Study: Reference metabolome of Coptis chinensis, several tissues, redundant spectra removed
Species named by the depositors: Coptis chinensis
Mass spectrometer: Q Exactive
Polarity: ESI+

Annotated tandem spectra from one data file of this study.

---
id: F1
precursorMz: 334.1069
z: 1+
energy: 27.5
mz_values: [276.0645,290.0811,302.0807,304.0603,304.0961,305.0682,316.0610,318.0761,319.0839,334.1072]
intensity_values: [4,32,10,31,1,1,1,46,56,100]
ion: [null,"C18H12NO3+ (C2H4O lost)","C19H12NO3+ (CH4O lost)","C18H10NO4+ (C2H6 lost)",null,null,null,"C19H12NO4+ (CH4 lost)","C19H13NO4+•","C20H16NO4+ (precursor)"]
Result: Composition C20H16NO4+; not identified further. Class: Quinolines and derivatives.

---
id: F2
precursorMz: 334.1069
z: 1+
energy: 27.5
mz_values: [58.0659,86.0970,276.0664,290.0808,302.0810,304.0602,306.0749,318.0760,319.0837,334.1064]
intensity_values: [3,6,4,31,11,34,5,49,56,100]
ion: [null,null,"C17H10NO3+ (C3H6O lost)","C18H12NO3+ (C2H4O lost)","C19H12NO3+ (CH4O lost)","C18H10NO4+ (C2H6 lost)",null,"C19H12NO4+ (CH4 lost)","C19H13NO4+•","C20H16NO4+ (precursor)"]
Result: Composition C20H16NO4+; not identified further. Class: Quinolines and derivatives.

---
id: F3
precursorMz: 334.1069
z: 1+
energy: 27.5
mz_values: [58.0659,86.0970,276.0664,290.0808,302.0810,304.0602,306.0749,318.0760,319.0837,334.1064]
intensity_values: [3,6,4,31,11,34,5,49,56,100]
ion: [null,null,"C17H10NO3+ (C3H6O lost)","C18H12NO3+ (C2H4O lost)","C19H12NO3+ (CH4O lost)","C18H10NO4+ (C2H6 lost)",null,"C19H12NO4+ (CH4 lost)","C19H13NO4+•","C20H16NO4+ (precursor)"]
Result: Composition C20H16NO4+; not identified further. Class: Quinolines and derivatives.

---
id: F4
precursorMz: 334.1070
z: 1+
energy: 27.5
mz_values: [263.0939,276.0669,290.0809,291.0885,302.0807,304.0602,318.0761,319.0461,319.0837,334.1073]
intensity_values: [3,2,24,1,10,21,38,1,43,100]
ion: [null,"C17H10NO3+ (C3H6O lost)","C18H12NO3+ (C2H4O lost)",null,"C19H12NO3+ (CH4O lost)","C18H10NO4+ (C2H6 lost)","C19H12NO4+ (CH4 lost)",null,"C19H13NO4+•","C20H16NO4+ (precursor)"]
Result: Composition C20H16NO4+; not identified further. Class: Quinolines and derivatives.

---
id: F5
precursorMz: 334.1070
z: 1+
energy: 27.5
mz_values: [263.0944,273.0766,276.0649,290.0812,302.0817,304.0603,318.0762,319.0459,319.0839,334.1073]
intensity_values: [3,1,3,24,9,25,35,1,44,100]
ion: [null,null,"C17H10NO3+ (C3H6O lost)","C18H12NO3+ (C2H4O lost)","C19H12NO3+ (CH4O lost)","C18H10NO4+ (C2H6 lost)","C19H12NO4+ (CH4 lost)",null,"C19H13NO4+•","C20H16NO4+ (precursor)"]
Result: Composition C20H16NO4+; not identified further. Class: Quinolines and derivatives.

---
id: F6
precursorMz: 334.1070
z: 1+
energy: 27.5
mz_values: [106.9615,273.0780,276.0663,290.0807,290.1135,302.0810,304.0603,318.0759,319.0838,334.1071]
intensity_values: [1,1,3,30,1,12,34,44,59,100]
ion: [null,null,"C17H10NO3+ (C3H6O lost)","C18H12NO3+ (C2H4O lost)",null,"C19H12NO3+ (CH4O lost)","C18H10NO4+ (C2H6 lost)","C19H12NO4+ (CH4 lost)","C19H13NO4+•","C20H16NO4+ (precursor)"]
Result: Composition C20H16NO4+; not identified further. Class: Quinolines and derivatives.

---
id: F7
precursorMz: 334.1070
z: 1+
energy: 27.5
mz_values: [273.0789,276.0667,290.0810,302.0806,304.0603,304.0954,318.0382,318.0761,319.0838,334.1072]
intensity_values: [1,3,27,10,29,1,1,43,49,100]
ion: [null,"C17H10NO3+ (C3H6O lost)","C18H12NO3+ (C2H4O lost)","C19H12NO3+ (CH4O lost)","C18H10NO4+ (C2H6 lost)",null,null,"C19H12NO4+ (CH4 lost)","C19H13NO4+•","C20H16NO4+ (precursor)"]
Result: Composition C20H16NO4+; not identified further. Class: Quinolines and derivatives.

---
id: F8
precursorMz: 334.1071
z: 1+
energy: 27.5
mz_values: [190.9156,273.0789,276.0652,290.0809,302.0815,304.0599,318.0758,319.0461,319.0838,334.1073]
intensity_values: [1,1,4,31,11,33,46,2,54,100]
ion: [null,null,"C17H10NO3+ (C3H6O lost)","C18H12NO3+ (C2H4O lost)","C19H12NO3+ (CH4O lost)","C18H10NO4+ (C2H6 lost)","C19H12NO4+ (CH4 lost)",null,"C19H13NO4+•","C20H16NO4+ (precursor)"]
Result: Composition C20H16NO4+; not identified further. Class: Quinolines and derivatives.

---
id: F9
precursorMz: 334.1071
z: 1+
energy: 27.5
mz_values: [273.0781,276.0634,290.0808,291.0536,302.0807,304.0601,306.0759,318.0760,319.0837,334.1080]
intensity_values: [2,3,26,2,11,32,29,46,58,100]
ion: [null,null,"C18H12NO3+ (C2H4O lost)",null,"C19H12NO3+ (CH4O lost)","C18H10NO4+ (C2H6 lost)","C18H12NO4+ (C2H4 lost)","C19H12NO4+ (CH4 lost)","C19H13NO4+•","C20H16NO4+ (precursor)"]
Result: Composition C20H16NO4+; not identified further. Class: Quinolines and derivatives.

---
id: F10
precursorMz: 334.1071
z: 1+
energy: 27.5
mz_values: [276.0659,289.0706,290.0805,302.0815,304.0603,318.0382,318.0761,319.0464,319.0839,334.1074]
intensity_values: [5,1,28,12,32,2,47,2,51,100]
ion: ["C17H10NO3+ (C3H6O lost)",null,"C18H12NO3+ (C2H4O lost)","C19H12NO3+ (CH4O lost)","C18H10NO4+ (C2H6 lost)",null,"C19H12NO4+ (CH4 lost)",null,"C19H13NO4+•","C20H16NO4+ (precursor)"]
Result: Composition C20H16NO4+; not identified further. Class: Quinolines and derivatives.

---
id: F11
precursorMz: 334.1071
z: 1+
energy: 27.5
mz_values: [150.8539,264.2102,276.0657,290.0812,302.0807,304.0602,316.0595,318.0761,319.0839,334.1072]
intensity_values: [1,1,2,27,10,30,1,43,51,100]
ion: [null,null,"C17H10NO3+ (C3H6O lost)","C18H12NO3+ (C2H4O lost)","C19H12NO3+ (CH4O lost)","C18H10NO4+ (C2H6 lost)",null,"C19H12NO4+ (CH4 lost)","C19H13NO4+•","C20H16NO4+ (precursor)"]
Result: Composition C20H16NO4+; not identified further. Class: Quinolines and derivatives.

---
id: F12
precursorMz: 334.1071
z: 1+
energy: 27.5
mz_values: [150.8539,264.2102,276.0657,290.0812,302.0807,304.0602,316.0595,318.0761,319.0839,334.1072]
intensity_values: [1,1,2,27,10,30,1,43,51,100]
ion: [null,null,"C17H10NO3+ (C3H6O lost)","C18H12NO3+ (C2H4O lost)","C19H12NO3+ (CH4O lost)","C18H10NO4+ (C2H6 lost)",null,"C19H12NO4+ (CH4 lost)","C19H13NO4+•","C20H16NO4+ (precursor)"]
Result: Composition C20H16NO4+; not identified further. Class: Quinolines and derivatives.

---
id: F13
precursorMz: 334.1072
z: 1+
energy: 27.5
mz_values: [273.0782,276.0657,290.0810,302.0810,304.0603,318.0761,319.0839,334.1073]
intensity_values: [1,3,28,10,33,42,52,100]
ion: [null,"C17H10NO3+ (C3H6O lost)","C18H12NO3+ (C2H4O lost)","C19H12NO3+ (CH4O lost)","C18H10NO4+ (C2H6 lost)","C19H12NO4+ (CH4 lost)","C19H13NO4+•","C20H16NO4+ (precursor)"]
Result: Composition C20H16NO4+; not identified further. Class: Quinolines and derivatives.

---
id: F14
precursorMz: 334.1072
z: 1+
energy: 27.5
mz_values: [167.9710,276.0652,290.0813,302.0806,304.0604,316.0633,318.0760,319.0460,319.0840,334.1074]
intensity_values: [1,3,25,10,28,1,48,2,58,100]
ion: [null,"C17H10NO3+ (C3H6O lost)","C18H12NO3+ (C2H4O lost)","C19H12NO3+ (CH4O lost)","C18H10NO4+ (C2H6 lost)",null,"C19H12NO4+ (CH4 lost)",null,"C19H13NO4+•","C20H16NO4+ (precursor)"]
Result: Composition C20H16NO4+; not identified further. Class: Quinolines and derivatives.

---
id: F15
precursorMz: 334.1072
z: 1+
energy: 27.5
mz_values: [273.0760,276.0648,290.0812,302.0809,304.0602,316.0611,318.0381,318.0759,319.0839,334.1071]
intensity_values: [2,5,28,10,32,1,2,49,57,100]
ion: [null,"C17H10NO3+ (C3H6O lost)","C18H12NO3+ (C2H4O lost)","C19H12NO3+ (CH4O lost)","C18H10NO4+ (C2H6 lost)",null,null,"C19H12NO4+ (CH4 lost)","C19H13NO4+•","C20H16NO4+ (precursor)"]
Result: Composition C20H16NO4+; not identified further. Class: Quinolines and derivatives.

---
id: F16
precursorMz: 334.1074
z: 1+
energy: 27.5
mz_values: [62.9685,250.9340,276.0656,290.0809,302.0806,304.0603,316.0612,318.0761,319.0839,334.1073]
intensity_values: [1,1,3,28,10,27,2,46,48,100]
ion: [null,null,"C17H10NO3+ (C3H6O lost)","C18H12NO3+ (C2H4O lost)","C19H12NO3+ (CH4O lost)","C18H10NO4+ (C2H6 lost)",null,"C19H12NO4+ (CH4 lost)","C19H13NO4+•","C20H16NO4+ (precursor)"]
Result: Composition C20H16NO4+; not identified further. Class: Quinolines and derivatives.

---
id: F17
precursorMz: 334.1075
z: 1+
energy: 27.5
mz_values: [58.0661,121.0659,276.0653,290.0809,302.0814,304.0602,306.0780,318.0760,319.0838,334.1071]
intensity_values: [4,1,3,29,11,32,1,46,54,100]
ion: [null,null,"C17H10NO3+ (C3H6O lost)","C18H12NO3+ (C2H4O lost)","C19H12NO3+ (CH4O lost)","C18H10NO4+ (C2H6 lost)",null,"C19H12NO4+ (CH4 lost)","C19H13NO4+•","C20H16NO4+ (precursor)"]
Result: Composition C20H16NO4+; not identified further. Class: Quinolines and derivatives.

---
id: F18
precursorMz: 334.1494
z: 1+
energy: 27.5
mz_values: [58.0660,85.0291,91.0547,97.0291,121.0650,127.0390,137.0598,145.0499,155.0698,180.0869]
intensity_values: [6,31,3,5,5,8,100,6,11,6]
ion: [null,"C4H5O2+",null,"C5H5O2+","C8H9O+","C6H7O3+","C8H9O2+","C6H9O4+","C8H11O3+","C6H14NO5+"]
Result: Composition C14H24NO8+; not identified further. Class: Organooxygen compounds.

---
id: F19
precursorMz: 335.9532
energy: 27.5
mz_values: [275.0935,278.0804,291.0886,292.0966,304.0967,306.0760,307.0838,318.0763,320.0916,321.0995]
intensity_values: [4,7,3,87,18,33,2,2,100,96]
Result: Unassigned.

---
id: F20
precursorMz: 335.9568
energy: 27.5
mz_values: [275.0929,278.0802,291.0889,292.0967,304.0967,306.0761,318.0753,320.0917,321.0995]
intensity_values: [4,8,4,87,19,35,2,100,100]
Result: Unknown.

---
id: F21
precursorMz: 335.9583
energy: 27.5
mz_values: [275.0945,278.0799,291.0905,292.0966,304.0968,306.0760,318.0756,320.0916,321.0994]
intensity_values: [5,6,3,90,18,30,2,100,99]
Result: No annotation.

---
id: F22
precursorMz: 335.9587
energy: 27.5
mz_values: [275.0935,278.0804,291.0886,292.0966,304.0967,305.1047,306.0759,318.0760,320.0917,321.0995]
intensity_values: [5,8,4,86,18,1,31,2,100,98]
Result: No confident match or formula.

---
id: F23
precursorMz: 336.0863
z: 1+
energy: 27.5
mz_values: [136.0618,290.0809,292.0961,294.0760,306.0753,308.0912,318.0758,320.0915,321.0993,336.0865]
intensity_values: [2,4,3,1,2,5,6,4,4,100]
ion: [null,"C18H12NO3+ (CH2O2 lost)","C18H14NO3+ (CO2 lost)","C17H12NO4+ (C2H2O lost)","C18H12NO4+ (CH2O lost)","C18H14NO4+ (CO lost)","C19H12NO4+ (H2O lost)",null,null,"C19H14NO5+ (precursor)"]
Result: Composition C19H14NO5+; not identified further.

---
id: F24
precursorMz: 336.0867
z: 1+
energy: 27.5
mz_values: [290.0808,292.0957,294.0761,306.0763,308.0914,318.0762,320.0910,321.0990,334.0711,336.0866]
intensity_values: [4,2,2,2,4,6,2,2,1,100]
ion: ["C18H12NO3+ (CH2O2 lost)",null,"C17H12NO4+ (C2H2O lost)","C18H12NO4+ (CH2O lost)","C18H14NO4+ (CO lost)","C19H12NO4+ (H2O lost)",null,null,null,"C19H14NO5+ (precursor)"]
Result: Composition C19H14NO5+; not identified further.

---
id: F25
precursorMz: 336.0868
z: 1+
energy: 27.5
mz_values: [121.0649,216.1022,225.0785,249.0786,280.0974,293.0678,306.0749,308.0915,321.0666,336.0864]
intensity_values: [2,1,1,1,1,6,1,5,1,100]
ion: [null,null,"C14H11NO2+•","C16H11NO2+•","C17H14NO3+ (C2O2 lost)","C17H11NO4+•",null,"C18H14NO4+ (CO lost)",null,"C19H14NO5+ (precursor)"]
Result: Composition C19H14NO5+; not identified further.

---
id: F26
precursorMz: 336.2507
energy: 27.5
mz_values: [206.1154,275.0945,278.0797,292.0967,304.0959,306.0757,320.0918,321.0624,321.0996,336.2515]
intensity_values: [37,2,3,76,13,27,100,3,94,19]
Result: No confident match or formula.

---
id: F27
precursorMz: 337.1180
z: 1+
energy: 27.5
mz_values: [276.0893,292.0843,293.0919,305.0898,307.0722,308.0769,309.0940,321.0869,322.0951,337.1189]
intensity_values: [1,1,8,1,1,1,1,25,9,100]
ion: [null,null,"C17H13N2O3+ (C2H4O lost)",null,"C17H11N2O4+ (C2H6 lost)",null,null,"C18H13N2O4+ (CH4 lost)","C18H14N2O4+•","C19H17N2O4+ (precursor)"]
Result: Ion C19H17N2O4+, likely [M+H]+ of C19H16N2O4; structure open.

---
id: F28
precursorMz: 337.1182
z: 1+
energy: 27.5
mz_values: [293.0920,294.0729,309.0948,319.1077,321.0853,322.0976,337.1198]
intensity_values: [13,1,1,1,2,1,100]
ion: ["C17H13N2O3+ (C2H4O lost)",null,null,"C19H15N2O3+ (H2O lost)",null,null,"C19H17N2O4+ (precursor)"]
Result: Ion C19H17N2O4+, likely [M+H]+ of C19H16N2O4; structure open.

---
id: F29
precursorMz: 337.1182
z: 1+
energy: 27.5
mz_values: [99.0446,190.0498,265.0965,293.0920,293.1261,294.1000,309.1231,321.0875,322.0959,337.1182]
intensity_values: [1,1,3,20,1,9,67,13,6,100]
ion: [null,null,"C16H13N2O2+ (C3H4O2 lost)","C17H13N2O3+ (C2H4O lost)",null,"C17H14N2O3+•","C18H17N2O3+ (CO lost)","C18H13N2O4+ (CH4 lost)",null,"C19H17N2O4+ (precursor)"]
Result: Ion C19H17N2O4+, likely [M+H]+ of C19H16N2O4; structure open.

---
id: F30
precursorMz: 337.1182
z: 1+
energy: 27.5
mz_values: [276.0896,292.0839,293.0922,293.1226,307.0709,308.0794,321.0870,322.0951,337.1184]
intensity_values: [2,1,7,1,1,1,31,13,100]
ion: [null,null,"C17H13N2O3+ (C2H4O lost)",null,null,null,"C18H13N2O4+ (CH4 lost)","C18H14N2O4+•","C19H17N2O4+ (precursor)"]
Result: Ion C19H17N2O4+, likely [M+H]+ of C19H16N2O4; structure open.
